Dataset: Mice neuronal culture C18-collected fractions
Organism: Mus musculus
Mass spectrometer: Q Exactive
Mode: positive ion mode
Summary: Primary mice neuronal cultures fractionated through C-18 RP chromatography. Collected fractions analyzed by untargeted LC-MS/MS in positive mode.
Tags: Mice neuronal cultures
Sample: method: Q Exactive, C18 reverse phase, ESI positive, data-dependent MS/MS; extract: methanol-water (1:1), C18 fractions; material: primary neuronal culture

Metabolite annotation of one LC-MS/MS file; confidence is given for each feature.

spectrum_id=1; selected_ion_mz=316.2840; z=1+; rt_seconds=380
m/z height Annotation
109.1010 0.75 C8H13+
111.1166 0.42 C8H15+
123.1166 0.55 C9H15+
133.1010 0.42 C10H13+
147.1166 0.48 C11H15+
161.1323 0.40 C12H17+
245.2261 1.00 C18H29+ (H9NO3 lost)
263.2366 0.81 C18H31O+ (2 H2O + NH3 lost)
298.2736 0.50 C18H36NO2+ (H2O lost)
299.2578 0.56 C18H35O3+ (NH3 lost)
END
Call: The ion is C18H38NO3+. Likely class: Fatty Acyls.

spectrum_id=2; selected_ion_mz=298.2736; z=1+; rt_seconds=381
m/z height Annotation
109.1011 0.99 C8H13+
111.1167 0.42 C8H15+
123.1166 0.59 C9H15+
133.1010 0.51 C10H13+
147.1166 0.43 C11H15+
155.1428 0.58 C10H19O+
161.1324 0.46 C12H17+
245.2260 1.00 C18H29+ (2 H2O + NH3 lost)
263.2366 0.74 C18H31O+ (H2O + NH3 lost)
298.2736 0.80 C18H36NO2+ precursor
END
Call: The ion is C18H36NO2+.

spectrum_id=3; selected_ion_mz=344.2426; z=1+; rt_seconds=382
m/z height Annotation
109.1011 0.28 C8H13+
119.0854 0.03
127.1115 0.03
137.0960 0.04 C9H13O+
155.1064 0.40 C9H15O2+
172.1330 1.00 C9H18NO2+
173.1170 0.46 C9H17O3+
173.1363 0.07
218.1385 0.22 C10H20NO4+
END
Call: Ion formula probably C18H34NO5+.

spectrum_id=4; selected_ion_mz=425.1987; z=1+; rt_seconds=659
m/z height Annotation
186.0870 0.04 C7H12N3O3+
203.1133 0.04 C7H15N4O3+
204.0978 0.09 C7H14N3O4+
221.1242 0.24 C7H17N4O4+
246.1194 0.30 C8H16N5O4+
263.1459 1.00 C8H19N6O4+
264.1497 0.06
407.1880 0.13 C14H27N6O8+ (H2O lost)
425.1983 0.70 C14H29N6O9+ precursor
END
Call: Ion C14H29N6O9+, likely [M+H]+ of C14H28N6O9; structure open. Likely class: Organooxygen compounds.
